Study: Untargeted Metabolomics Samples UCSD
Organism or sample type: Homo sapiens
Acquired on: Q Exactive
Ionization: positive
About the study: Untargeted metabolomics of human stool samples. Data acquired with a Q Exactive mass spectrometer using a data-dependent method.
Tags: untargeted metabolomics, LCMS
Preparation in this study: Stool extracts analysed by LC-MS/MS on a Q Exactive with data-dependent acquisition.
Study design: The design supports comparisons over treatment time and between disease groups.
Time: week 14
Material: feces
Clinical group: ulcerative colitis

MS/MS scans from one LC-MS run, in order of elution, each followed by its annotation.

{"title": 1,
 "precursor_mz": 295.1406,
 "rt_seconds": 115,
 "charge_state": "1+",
 "peaks": [[84.0809, 2], [86.0965, 2], [101.0598, 2], [120.0810, 2], [141.0662, 4, "C6H9N2O2+ loss of C7H10N2O2"], [176.0710, 3], [206.1182, 4], [232.1085, 2], [251.1028, 5, "C12H15N2O4+ loss of CH4N2"], [260.1031, 60, "C13H14N3O3+ loss of H2O + NH3"], [261.1067, 9], [278.1137, 100, "C13H16N3O4+ loss of NH3"], [278.1755, 2], [279.1172, 13]]}
Call: C13H19N4O4+; most likely C13H15N3O4 as [M+NH4]+. No structure assigned.

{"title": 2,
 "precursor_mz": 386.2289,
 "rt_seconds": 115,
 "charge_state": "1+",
 "peaks": [[70.0654, 2], [83.0605, 3, "C4H7N2+"], [84.0809, 1], [86.0966, 2], [95.0605, 7, "C5H7N2+"], [97.0649, 1], [110.0715, 42, "C5H8N3+"], [111.0554, 1], [111.0749, 2], [112.0872, 5, "C5H10N3+"], [113.0711, 2], [156.0769, 18, "C6H10N3O2+"], [229.1549, 1], [325.2126, 1], [340.2232, 23, "C17H30N3O4+ loss of CH2O2"], [341.2069, 1], [341.2265, 5], [342.2388, 2, "C17H32N3O4+ loss of CO2"], [386.2287, 100, "precursor"]]}
Call: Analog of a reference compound (CCCCCC(C)NC(Cc1cnc[nH]1)C(=O)O); mass difference +132.0423, +C5H8O4. So [M+H]+ of C18H31N3O6. The link is tentative.

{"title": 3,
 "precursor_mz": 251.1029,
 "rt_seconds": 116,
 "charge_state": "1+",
 "peaks": [[86.0966, 4], [88.0394, 4, "C3H6NO2+ loss of C9H9NO2"], [120.0446, 3, "C7H6NO+ loss of C5H9NO3"], [133.0766, 3, "C8H9N2+ loss of C4H6O4"], [146.0966, 5, "C10H12N+ loss of C2H3NO4"], [147.0559, 5, "C8H7N2O+ loss of C4H8O3"], [163.0866, 6, "C9H11N2O+ loss of C3H4O3"], [175.0869, 5, "C10H11N2O+ loss of C2H4O3"], [177.0663, 3, "C9H9N2O2+ loss of C3H6O2"], [188.0743, 2], [192.1023, 3, "C11H14NO2+ loss of CHNO2"], [203.0820, 6, "C11H11N2O2+ loss of CH4O2"], [205.0976, 7, "C11H13N2O2+ loss of CH2O2"], [206.0192, 3], [206.1180, 10], [207.0768, 32, "C10H11N2O3+ loss of C2H4O"], [208.0349, 3], [208.0805, 4], [221.0925, 5, "C11H13N2O3+ loss of CH2O"], [233.0923, 53, "C12H13N2O3+ loss of H2O"], [234.0959, 7], [251.1028, 100, "precursor"]]}
Call: Ion formula C12H15N2O4+; adduct and structure open.

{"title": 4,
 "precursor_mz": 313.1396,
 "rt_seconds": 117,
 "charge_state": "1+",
 "peaks": [[101.0598, 7, "C5H9O2+"], [136.0760, 6, "C8H10NO+ loss of C6H11NO5"], [160.0393, 4, "C9H6NO2+ loss of C5H15NO4"], [162.0915, 7, "C10H12NO+ loss of C4H9NO5"], [190.0866, 8, "C11H12NO2+ loss of C3H9NO4"], [192.1023, 24, "C11H14NO2+ loss of C3H7NO4"], [208.0971, 41, "C11H14NO3+ loss of C3H7NO3"], [210.1127, 5, "C11H16NO3+ loss of C3H5NO3"], [216.1020, 5, "C13H14NO2+ loss of CH7NO4"], [217.0972, 15, "C12H13N2O2+ loss of C2H8O4"], [218.0813, 26, "C12H12NO3+ loss of C2H9NO3"], [232.0971, 8, "C13H14NO3+ loss of CH7NO3"], [235.1077, 25, "C12H15N2O3+ loss of C2H6O3"], [236.0919, 100, "C12H14NO4+ loss of C2H7NO2"], [237.0954, 12], [250.1074, 17, "C13H16NO4+ loss of CH5NO2"], [253.1183, 18, "C12H17N2O4+ loss of C2H4O2"], [260.0919, 67, "C14H14NO4+ loss of 2 H2O + NH3"], [261.0954, 11], [277.1182, 6, "C14H17N2O4+ loss of 2 H2O"], [278.1024, 62, "C14H16NO5+ loss of H2O + NH3"], [279.1058, 10]]}
Call: C14H21N2O6+; most likely C14H20N2O6 as [M+H]+. No structure assigned.

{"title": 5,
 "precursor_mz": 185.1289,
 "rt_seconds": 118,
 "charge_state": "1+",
 "peaks": [[55.0547, 14, "C4H7+ loss of C5H10N2O2"], [60.0448, 2], [83.0857, 26, "C6H11+ loss of C3H6N2O2"], [126.0916, 100, "C7H12NO+ loss of C2H5NO"], [127.0948, 8], [168.1020, 6, "C9H14NO2+ loss of NH3"], [185.1288, 27, "precursor"]]}
Call: Ion formula C9H17N2O2+; adduct and structure open.

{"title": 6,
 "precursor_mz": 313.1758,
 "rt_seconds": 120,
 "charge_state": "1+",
 "peaks": [[55.0547, 17, "C4H7+"], [70.0655, 16, "C4H8N+"], [84.0810, 25, "C5H10N+"], [86.0966, 22, "C5H12N+"], [87.0441, 28, "C4H7O2+"], [89.0598, 71, "C4H9O2+"], [96.0445, 17, "C5H6NO+"], [101.0599, 16, "C5H9O2+"], [103.0391, 100, "C4H7O3+"], [131.0706, 20, "C6H11O3+ loss of C9H14N2O2"], [133.0862, 33, "C6H13O3+ loss of C9H12N2O2"], [147.0655, 13, "C6H11O4+ loss of C9H14N2O"], [196.0974, 70, "C10H14NO3+ loss of C5H11NO2"], [208.0971, 17, "C11H14NO3+ loss of C4H11NO2"], [236.0920, 26, "C12H14NO4+ loss of C3H11NO"], [250.1077, 17, "C13H16NO4+ loss of C2H9NO"], [251.1489, 13], [260.0923, 21], [278.1030, 28], [295.1656, 12, "C15H23N2O4+ loss of H2O"], [297.1554, 25], [313.1766, 73, "precursor"]]}
Call: Best ion formula, uncertain: C15H25N2O5+. This ion alone may not settle the call.

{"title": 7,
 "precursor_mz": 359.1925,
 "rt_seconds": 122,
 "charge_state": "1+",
 "peaks": [[70.0654, 27, "C4H8N+"], [72.0811, 28, "C4H10N+"], [83.0605, 10, "C4H7N2+"], [84.0446, 18, "C4H6NO+"], [84.0809, 17, "C5H10N+"], [86.0602, 10, "C4H8NO+"], [86.0965, 100, "C5H12N+"], [87.0442, 8, "C4H7O2+"], [116.0708, 71, "C5H10NO2+"], [132.1022, 54, "C6H14NO2+"], [182.1292, 48, "C9H16N3O+ loss of C6H11NO5"], [183.1132, 48, "C9H15N2O2+ loss of C6H12N2O4"], [184.1167, 8], [185.1653, 11, "C10H21N2O+ loss of C5H6N2O5"], [197.1289, 11, "C10H17N2O2+ loss of C5H10N2O4"], [200.1399, 21, "C9H18N3O2+ loss of C6H9NO4"], [210.1242, 21, "C10H16N3O2+ loss of C5H11NO4"], [215.1392, 23, "C10H19N2O3+ loss of C5H8N2O3"], [243.1340, 9, "C11H19N2O4+ loss of C4H8N2O2"], [267.1165, 8], [341.2183, 20], [359.1930, 29, "precursor"]]}
Call: C15H27N4O6+; most likely C15H26N4O6 as [M+H]+. No structure assigned.

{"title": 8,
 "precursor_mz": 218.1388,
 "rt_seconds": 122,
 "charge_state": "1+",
 "peaks": [[55.0548, 7, "C4H7+ loss of C6H13NO4"], [62.0605, 16, "C2H8NO+ loss of C8H12O3"], [72.0811, 100, "C4H10N+ loss of C6H10O4"], [73.0845, 9], [83.0857, 7, "C6H11+ loss of C4H9NO4"], [86.0966, 7, "C5H12N+ loss of C5H8O4"], [93.0699, 4], [110.0965, 4], [111.0807, 5, "C7H11O+ loss of C3H9NO3"], [118.0864, 5, "C5H12NO2+ loss of C5H8O2"], [134.0815, 8, "C5H12NO3+ loss of C5H8O"], [139.0757, 23, "C8H11O2+ loss of C2H9NO2"], [144.0811, 10], [145.0845, 4], [146.1178, 6, "C7H16NO2+ loss of C3H4O2"], [167.0705, 17], [182.1180, 68, "C10H16NO2+ loss of 2 H2O"], [183.1216, 8], [200.1287, 91, "C10H18NO3+ loss of H2O"], [201.1127, 4], [201.1320, 10], [218.1386, 5, "precursor"]]}
Call: Ion formula C10H20NO4+; adduct and structure open.

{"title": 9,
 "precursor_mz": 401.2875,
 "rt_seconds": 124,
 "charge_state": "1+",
 "peaks": [[60.0561, 13], [70.0655, 59, "C4H8N+"], [72.0811, 9, "C4H10N+"], [84.0810, 11, "C5H10N+"], [86.0966, 24, "C5H12N+"], [110.0715, 12, "C5H8N3+"], [112.0871, 21, "C5H10N3+"], [129.1026, 9, "C6H13N2O+"], [136.0761, 7, "C8H10NO+"], [140.0823, 7, "C6H10N3O+"], [157.1086, 17, "C6H13N4O+"], [183.1497, 13, "C10H19N2O+"], [193.0975, 6, "C10H13N2O2+"], [225.1712, 33, "C11H21N4O+ loss of C7H16N2O3"], [242.1978, 6, "C11H24N5O+ loss of C7H13NO3"], [270.1923, 6, "C12H24N5O2+ loss of C6H13NO2"], [271.1766, 15, "C12H23N4O3+ loss of C6H14N2O"], [288.2032, 29, "C12H26N5O3+ loss of C6H11NO"], [354.2028, 10], [355.2061, 6], [384.2615, 10, "C18H34N5O4+ loss of NH3"], [401.2872, 100, "precursor"]]}
Call: C18H37N6O4+; most likely C18H36N6O4 as [M+H]+. No structure assigned. Likely class: Polypeptides.
Ranked candidates for C18H36N6O4 [M+H]+: Arg-Ile-Ile, CCC(C)C(NC(=O)C(NC(=O)C(N)CCCN=C(N)N)C(C)CC)C(=O)O: 0.08; Arg-Ile-Leu, CCC(C)C(NC(=O)C(N)CCCN=C(N)N)C(=O)NC(CC(C)C)C(=O)O: 0.04; Arg-Leu-Ile, CCC(C)C(NC(=O)C(CC(C)C)NC(=O)C(N)CCCN=C(N)N)C(=O)O: 0.04; other: 0.84

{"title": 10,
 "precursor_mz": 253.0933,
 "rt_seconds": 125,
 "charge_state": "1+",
 "peaks": [[55.0547, 4, "C4H7+ loss of C6H6N4O4"], [84.0809, 7, "C5H10N+ loss of C5H3N3O4"], [87.0442, 11, "C4H7O2+ loss of C6H6N4O2"], [109.0761, 10, "C6H9N2+ loss of C4H4N2O4"], [115.0391, 12, "C5H7O3+ loss of C5H6N4O"], [120.0810, 3], [123.0443, 9, "C7H7O2+ loss of C3H6N4O2"], [123.0808, 3], [148.1123, 4], [150.0664, 10, "C7H8N3O+ loss of C3H5NO3"], [166.0861, 3], [207.0880, 100, "C9H11N4O2+ loss of CH2O2"], [207.1129, 3], [208.0913, 7], [211.1449, 3], [216.1135, 3], [234.1242, 4], [235.1072, 4], [236.0011, 3], [236.0920, 5], [236.1281, 5], [253.0932, 80, "precursor"]]}
Call: C10H13N4O4+; most likely C10H12N4O4 as [M+H]+. No structure assigned.

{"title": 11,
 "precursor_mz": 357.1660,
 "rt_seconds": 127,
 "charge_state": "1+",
 "peaks": [[70.0655, 25, "C4H8N+"], [72.0810, 17, "C4H10N+"], [84.0447, 7, "C4H6NO+"], [84.0809, 13, "C5H10N+"], [86.0965, 41, "C5H12N+"], [102.0552, 6, "C4H8NO2+"], [103.0391, 11, "C4H7O3+"], [110.0715, 12], [116.0708, 100, "C5H10NO2+"], [123.0558, 7, "C6H7N2O+"], [129.0663, 8, "C5H9N2O2+"], [138.0554, 16, "C7H8NO2+"], [197.1290, 20, "C10H17N2O2+ loss of C6H8O5"], [215.1393, 29, "C10H19N2O3+ loss of C6H6O4"], [243.1347, 7, "C11H19N2O4+ loss of C5H6O3"], [253.0822, 7, "C11H13N2O5+ loss of C5H12O2"], [255.0977, 20, "C11H15N2O5+ loss of C5H10O2"], [268.0813, 11, "C12H14NO6+ loss of C4H11NO"], [270.0972, 68, "C12H16NO6+ loss of C4H9NO"], [271.1009, 9], [325.1403, 9, "C15H21N2O6+ loss of CH4O"], [340.1390, 21, "C16H22NO7+ loss of NH3"]]}
Call: Best ion formula, uncertain: C16H25N2O7+. Likely class: Carboxylic acids and derivatives.

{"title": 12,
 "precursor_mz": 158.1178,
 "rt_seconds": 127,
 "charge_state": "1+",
 "peaks": [[55.0547, 6, "C4H7+ loss of C4H9NO2"], [69.0702, 16, "C5H9+ loss of C3H7NO2"], [70.0654, 2, "C4H8N+ loss of C4H8O2"], [70.0735, 1], [83.0493, 1], [83.0856, 1], [95.0856, 2, "C7H11+ loss of CH5NO2"], [97.0649, 37, "C6H9O+ loss of C2H7NO"], [97.1012, 9, "C7H13+ loss of CH3NO2"], [98.0682, 3], [98.1045, 1], [106.9920, 1], [112.1122, 2, "C7H14N+ loss of CH2O2"], [113.9639, 1], [125.0027, 1], [128.9509, 1], [140.1073, 4, "C8H14NO+ loss of H2O"], [158.1177, 100, "precursor"]]}
Call: Ion formula C8H16NO2+; adduct and structure open.

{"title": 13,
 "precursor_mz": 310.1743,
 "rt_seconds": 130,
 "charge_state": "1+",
 "peaks": [[55.0547, 3, "C4H7+"], [70.0655, 3, "C4H8N+"], [84.0809, 5, "C5H10N+"], [86.0965, 7, "C5H12N+"], [98.0213, 2, "C2H5NNaO2+"], [101.0599, 3, "C5H9O2+"], [112.0758, 8, "C6H10NO+ loss of C7H15N2NaO3"], [116.0709, 2, "C5H10NO2+ loss of C8H15N2NaO2"], [129.1023, 3, "C6H13N2O+ loss of C7H12NNaO3"], [136.0396, 3, "C7H6NO2+ loss of C6H19N2NaO2"], [154.0840, 12, "C6H13NNaO2+ loss of C7H12N2O2"], [158.0813, 25, "C7H12NO3+ loss of C6H13N2NaO"], [168.0659, 2], [197.0901, 57, "C7H14N2NaO3+ loss of C6H11NO"], [198.0936, 4], [202.0504, 4], [211.0538, 3], [220.0607, 7], [248.0555, 8], [248.0920, 3], [293.1134, 6], [310.1740, 100, "precursor"]]}
Call: C13H25N3NaO4+; most likely C13H25N3O4 as [M+Na]+. No structure assigned.

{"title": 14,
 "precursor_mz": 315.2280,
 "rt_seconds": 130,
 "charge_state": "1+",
 "peaks": [[55.0547, 5, "C4H7+"], [70.0654, 22, "C4H8N+"], [72.0811, 16, "C4H10N+"], [84.0809, 20, "C5H10N+"], [86.0965, 38, "C5H12N+"], [97.0649, 6, "C6H9O+"], [101.0598, 5, "C5H9O2+"], [102.0914, 7, "C5H12NO+"], [116.0707, 48, "C5H10NO2+ loss of C11H21NO2"], [126.0918, 5, "C7H12NO+ loss of C9H19NO3"], [129.1026, 12, "C6H13N2O+ loss of C10H18O3"], [130.0655, 9, "C9H8N+ loss of C7H23NO4"], [130.0865, 11, "C6H12NO2+ loss of C10H19NO2"], [158.1177, 100, "C8H16NO2+ loss of C8H15NO2"], [159.1210, 8], [173.1285, 22, "C8H17N2O2+ loss of C8H14O2"], [225.1027, 9], [268.1905, 6, "C15H26NO3+ loss of CH5NO"], [278.1753, 6], [296.1855, 11], [297.2172, 6, "C16H29N2O3+ loss of H2O"], [315.2280, 23, "precursor"]]}
Call: Ion formula C16H31N2O4+; adduct and structure open.

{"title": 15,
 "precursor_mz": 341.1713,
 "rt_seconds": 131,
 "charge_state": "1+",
 "peaks": [[55.0547, 6, "C4H7+"], [70.0655, 14, "C4H8N+"], [72.0811, 7, "C4H10N+"], [84.0809, 13, "C5H10N+"], [86.0965, 12, "C5H12N+"], [101.0598, 17, "C5H9O2+"], [112.0758, 8, "C6H10NO+"], [116.0707, 9, "C5H10NO2+"], [184.0970, 15, "C9H14NO3+ loss of C7H11NO3"], [200.1077, 9, "C13H14NO+ loss of C3H11NO5"], [223.1080, 14, "C11H15N2O3+ loss of C5H10O3"], [242.1172, 15, "C15H16NO2+ loss of CH9NO4"], [245.1287, 7, "C14H17N2O2+ loss of C2H8O4"], [270.1123, 8, "C16H16NO3+ loss of H9NO3"], [287.1390, 23, "C16H19N2O3+ loss of 3 H2O"], [288.1421, 6], [295.1657, 10, "C15H23N2O4+ loss of CH2O2"], [305.1493, 11, "C16H21N2O4+ loss of 2 H2O"], [323.1602, 100, "C16H23N2O5+ loss of H2O"], [324.1638, 19], [324.1920, 6], [341.1711, 72, "precursor"]]}
Call: C16H25N2O6+; most likely C16H24N2O6 as [M+H]+. No structure assigned.
Ranked candidates for C16H24N2O6 [M+H]+: Miridesap, O=C(O)C1CCCN1C(=O)CCCCC(=O)N1CCCC1C(=O)O: 0.17; other: 0.83

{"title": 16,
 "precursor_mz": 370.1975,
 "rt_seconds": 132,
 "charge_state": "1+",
 "peaks": [[55.0547, 11, "C4H7+"], [70.0655, 82, "C4H8N+"], [72.0810, 31, "C4H10N+"], [84.0809, 53, "C5H10N+"], [86.0966, 71, "C5H12N+"], [101.0598, 15, "C5H9O2+"], [110.0715, 14, "C5H8N3+"], [114.0916, 9, "C6H12NO+"], [116.0709, 18, "C5H10NO2+"], [120.0811, 12, "C8H10N+"], [126.0918, 9, "C7H12NO+"], [129.1025, 26, "C6H13N2O+"], [130.0866, 18, "C6H12NO2+"], [164.0710, 10, "C9H10NO2+"], [196.0974, 10, "C10H14NO3+ loss of C7H14N2O3"], [208.0973, 13, "C11H14NO3+ loss of C6H14N2O3"], [213.1241, 10, "C10H17N2O3+ loss of C7H11NO3"], [229.0644, 14], [241.1162, 16], [324.1918, 50, "C16H26N3O4+ loss of CH2O2"], [325.1945, 11], [370.1978, 100, "precursor"]]}
Call: Best ion formula, uncertain: C17H28N3O6+. This ion alone may not settle the call.

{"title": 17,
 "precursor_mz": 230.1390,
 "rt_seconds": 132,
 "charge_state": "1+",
 "peaks": [[57.0340, 7, "C3H5O+ loss of C8H15NO3"], [72.0811, 5, "C4H10N+ loss of C7H10O4"], [74.0603, 9, "C3H8NO+ loss of C8H12O3"], [86.0965, 4], [101.0598, 9, "C5H9O2+ loss of C6H11NO2"], [112.0758, 4, "C6H10NO+ loss of C5H10O3"], [130.0655, 4], [138.0917, 4], [144.0811, 2], [146.0603, 3], [150.0917, 4], [156.1021, 100, "C8H14NO2+ loss of C3H6O2"], [157.1054, 9], [158.0965, 20, "C11H12N+ loss of H8O4"], [168.0810, 3], [174.1128, 86, "C8H16NO3+ loss of C3H4O"], [175.1163, 7], [181.0973, 5], [188.0710, 6], [194.1181, 12, "C11H16NO2+ loss of 2 H2O"], [214.0866, 8], [230.1388, 20, "precursor"]]}
Call: C11H20NO4+; most likely C11H19NO4 as [M+H]+. No structure assigned.

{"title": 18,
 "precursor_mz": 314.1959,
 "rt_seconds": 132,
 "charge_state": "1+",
 "peaks": [[58.0656, 11, "C3H8N+"], [70.0654, 15, "C4H8N+"], [72.0810, 8, "C4H10N+"], [84.0809, 9, "C5H10N+"], [86.0965, 32, "C5H12N+"], [103.0391, 6, "C4H7O3+"], [107.0492, 4, "C7H7O+"], [114.0664, 10], [116.0709, 11, "C5H10NO2+ loss of C11H18O3"], [121.0652, 6, "C8H9O+ loss of C8H19NO4"], [126.0915, 5, "C7H12NO+ loss of C9H16O4"], [129.1024, 5], [130.0867, 5, "C6H12NO2+ loss of C10H16O3"], [154.0865, 7, "C8H12NO2+ loss of C8H16O3"], [173.1286, 4], [195.0658, 10], [223.0602, 9], [225.1019, 6], [268.1906, 7, "C15H26NO3+ loss of CH2O2"], [296.1857, 15, "C16H26NO4+ loss of H2O"], [297.0966, 4], [314.1960, 100, "precursor"]]}
Call: Best ion formula, uncertain: C16H28NO5+.

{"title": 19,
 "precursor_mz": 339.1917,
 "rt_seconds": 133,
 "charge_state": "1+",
 "peaks": [[55.0547, 23, "C4H7+"], [70.0655, 20, "C4H8N+"], [72.0811, 25, "C4H10N+"], [83.0493, 12, "C5H7O+"], [84.0810, 22, "C5H10N+"], [86.0966, 27, "C5H12N+"], [101.0598, 26, "C5H9O2+"], [116.0708, 10, "C5H10NO2+"], [120.0811, 22, "C8H10N+"], [123.0554, 13, "C6H7N2O+"], [129.1025, 11, "C6H13N2O+"], [136.0761, 16, "C8H10NO+"], [180.0660, 12, "C9H10NO3+ loss of C8H17NO2"], [182.0816, 13, "C9H12NO3+ loss of C8H15NO2"], [187.0871, 14], [198.0765, 12, "C9H12NO4+ loss of C8H15NO"], [205.0975, 89, "C11H13N2O2+ loss of C6H14O3"], [223.1078, 14, "C11H15N2O3+ loss of C6H12O2"], [241.1183, 69, "C11H17N2O4+ loss of C6H10O"], [293.1868, 12, "C16H25N2O3+ loss of CH2O2"], [323.1604, 13, "C16H23N2O5+ loss of CH4"], [339.1919, 100, "precursor"]]}
Call: Best ion formula, uncertain: C17H27N2O5+.

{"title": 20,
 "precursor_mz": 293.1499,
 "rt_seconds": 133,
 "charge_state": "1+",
 "peaks": [[55.0547, 3, "C4H7+"], [56.0500, 3, "C3H6N+"], [62.0604, 3, "C2H8NO+"], [70.0655, 4, "C4H8N+"], [72.0810, 3, "C4H10N+"], [74.0603, 4, "C3H8NO+"], [84.0809, 5, "C5H10N+"], [86.0965, 12, "C5H12N+"], [101.0599, 3, "C5H9O2+ loss of C10H12N2O2"], [129.1025, 3, "C6H13N2O+ loss of C9H8O3"], [130.0866, 3, "C6H12NO2+ loss of C9H9NO2"], [136.0622, 3], [136.0760, 3, "C8H10NO+ loss of C7H11NO3"], [195.1131, 6, "C10H15N2O2+ loss of C5H6O2"], [206.1177, 6, "C12H16NO2+ loss of C3H5NO2"], [229.1546, 3], [247.1441, 19, "C14H19N2O2+ loss of CH2O2"], [248.1476, 3], [275.1391, 8, "C15H19N2O3+ loss of H2O"], [276.1342, 8], [277.1550, 4], [293.1496, 100, "precursor"]]}
Call: Ion formula C15H21N2O4+; adduct and structure open. Likely class: Carboxylic acids and derivatives.
